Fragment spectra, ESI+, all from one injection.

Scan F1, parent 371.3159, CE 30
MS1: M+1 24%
* 129.0549 (100) C6H9O3+
* 111.0446 (65) C6H7O2+
* 101.0602 (49) C5H9O2+
* 147.0655 (39) C6H11O4+
* 71.0863 (21) C5H11+
* 57.0709 (18) C4H9+ from *CCCC
* 92.1029 (10)
* 59.0612 (7)
* 83.0499 (6) C5H7O+
* 55.0552 (5) C4H7+
Assignment: Level 2: Di(2-ethylhexyl) adipate | C22H42O4 | [M+H]+ | CCCCC(CC)COC(=O)CCCCC(=O)OCC(CC)CCCC Isomers are not excluded. Compound class: Lipids and lipid-like molecules / Fatty Acyls. Observed at 148 s.

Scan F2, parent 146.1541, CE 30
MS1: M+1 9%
* 146.1541 (100) C8H20NO+ (precursor)
* 86.0972 (51) C5H12N+ (loss of C3H8O)
* 104.1075 (49) C5H14NO+ (loss of C3H6)
* 100.1126 (35) C6H14N+ (loss of C2H6O)
* 58.0661 (23) C3H8N+ (loss of C5H12O)
* 128.1434 (5) C8H18N+ (loss of H2O)
* 62.0609 (4) C2H8NO+ (loss of C6H12)
* 129.1514 (2)
* 90.0919 (2) C4H12NO+ (loss of C4H8)
* 114.1281 (2)
Assignment: Ion C8H20NO+, likely [M+H]+ of C8H19NO; structure open. Observed at 149 s.
Candidates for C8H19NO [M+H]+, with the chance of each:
  N-ethyl-N-propylpropan-1-amine oxide, CCC[N+]([O-])(CC)CCC: 0.31
  CCCC[N+](C)([O-])CCC (in silico): 0.06
  not listed: 0.63

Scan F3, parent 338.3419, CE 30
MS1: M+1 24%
* 338.3411 (100) C22H44NO+ (precursor)
* 97.1018 (95) C7H13+
* 83.0863 (87) C6H11+
* 69.0707 (70) C5H9+
* 57.0708 (64) C4H9+
* 71.0864 (61) C5H11+
* 95.0860 (59) C7H11+
* 135.1169 (48) C10H15+
* 111.1173 (47) C8H15+
* 149.1326 (41) C11H17+
Assignment: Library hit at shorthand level: FA 22:1 amide | C22H43NO | [M+H]+. Double-bond position and branching are not determined. Class: fatty acid amide. Observed at 152 s.

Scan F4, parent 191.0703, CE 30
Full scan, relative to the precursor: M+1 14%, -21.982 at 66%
* 149.0236 (100) C8H5O3+ (loss of C3H6)
* 135.0809 (3)
* 121.0284 (2)
Assignment: Ion formula C11H11O3+; adduct and structure open. Observed at 157 s.

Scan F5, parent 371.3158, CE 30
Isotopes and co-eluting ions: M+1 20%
* 129.0550 (100) C6H9O3+
* 111.0441 (63) C6H7O2+
* 147.0653 (39) C6H11O4+
* 101.0601 (38) C5H9O2+
* 59.0613 (30)
* 71.0863 (25) C5H11+
* 57.0708 (19) C4H9+
* 285.0105 (14)
* 339.9258 (12)
* 85.0830 (11)
Assignment: C22H42O4, [M+H]+: Di(2-ethylhexyl) adipate or an isomer (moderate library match). CCCCC(CC)COC(=O)CCCCC(=O)OCC(CC)CCCC. Observed at 158 s.

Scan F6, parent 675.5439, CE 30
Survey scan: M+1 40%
* 184.0734 (100) C5H15NO4P+
* 86.0971 (6) C5H12N+
* 92.1047 (5)
* 59.0614 (3)
* 262.2742 (2)
Assignment: Fragments are those of a sphingomyelin. Mass fits SM 32:1;O2, C37H75N2O6P, as [M+H]+. Observed at 158 s.

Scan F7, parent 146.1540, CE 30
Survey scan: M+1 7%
* 146.1541 (100) C8H20NO+ (precursor)
* 86.0972 (50) C5H12N+ (loss of C3H8O)
* 104.1076 (50) C5H14NO+ (loss of C3H6)
* 100.1126 (33) C6H14N+ (loss of C2H6O)
* 58.0661 (22) C3H8N+ (loss of C5H12O)
* 128.1437 (5) C8H18N+ (loss of H2O)
* 62.0610 (4) C2H8NO+ (loss of C6H12)
* 129.1514 (3)
* 92.1005 (2)
* 114.1280 (2) C7H16N+ (loss of CH4O)
Assignment: Ion C8H20NO+, likely [M+H]+ of C8H19NO; structure open. Likely class: Organonitrogen compounds. Observed at 159 s.
Candidates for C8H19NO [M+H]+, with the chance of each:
  N-ethyl-N-propylpropan-1-amine oxide, CCC[N+]([O-])(CC)CCC: 0.31
  CCCC[N+](C)([O-])CCC (in silico): 0.06
  not listed: 0.63

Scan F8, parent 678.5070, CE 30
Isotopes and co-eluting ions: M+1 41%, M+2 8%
* 184.0735 (100) C5H15NO4P+
* 86.0971 (8) C5H12N+
* 124.9999 (3)
* 92.1009 (3)
Assignment: phosphatidylcholine; PC 28:0; C36H72NO8P; [M+H]+. Sum composition; the individual chains are not resolved. Observed at 160 s.

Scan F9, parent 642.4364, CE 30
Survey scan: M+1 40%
* 91.0549 (100) C7H7+
* 129.0549 (16) C6H9O3+
* 105.0339 (15) C7H5O+
* 111.0445 (12) C6H7O2+
* 92.1045 (11)
* 69.0343 (11) C4H5O+
* 83.0499 (9) C5H7O+
* 81.0705 (5) C6H9+
* 109.1014 (4) C8H13+
* 81.0346 (4) C5H5O+
Assignment: Ion C38H60NO7+, likely [M+NH4]+ of C38H56O7; structure open. Observed at 161 s.

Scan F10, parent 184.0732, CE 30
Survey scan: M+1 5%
* 184.0735 (100) C5H15NO4P+ (precursor)
* 86.0972 (43) C5H12N+ (loss of H3PO4)
* 125.0003 (22) C2H6O4P+ (loss of C3H9N)
* 119.0192 (13)
* 60.0817 (10) C3H10N+
* 92.1049 (6)
* 142.0349 (5)
* 92.0996 (5)
* 101.0088 (5)
* 137.0303 (4)
Assignment: Ion formula C5H15NO4P+; adduct and structure open. Possibly formed in the source. Observed at 162 s.

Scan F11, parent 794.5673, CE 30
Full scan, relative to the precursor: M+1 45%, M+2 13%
* 184.0735 (100) C5H15NO4P+
* 86.0972 (8) C5H12N+
* 92.1009 (5)
* 125.0002 (5) C2H6O4P+
* 92.1068 (4)
* 59.0613 (2)
* 126.9108 (2)
Assignment: Ion formula C45H81NO8P+; adduct and structure open. Likely class: Glycerophospholipids. Observed at 164 s.

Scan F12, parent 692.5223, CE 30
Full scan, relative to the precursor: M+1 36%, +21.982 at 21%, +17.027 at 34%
* 184.0734 (100) C5H15NO4P+
* 86.0970 (8) C5H12N+
* 92.1017 (6)
* 551.4940 (4)
* 185.0766 (4)
* 125.0001 (3)
* 679.3563 (2)
Assignment: Level 3: PC 29:0 | C37H74NO8P | [M+H]+. Sum composition; the individual chains are not resolved. Observed at 165 s.

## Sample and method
Organism or sample type: Homo sapiens
MS platform: Thermo Q Exactive Orbitrap
Method: positive ion mode, C18 reversed phase
Extract: methanol
Material: melanoma cells
Strain: A375
Sample: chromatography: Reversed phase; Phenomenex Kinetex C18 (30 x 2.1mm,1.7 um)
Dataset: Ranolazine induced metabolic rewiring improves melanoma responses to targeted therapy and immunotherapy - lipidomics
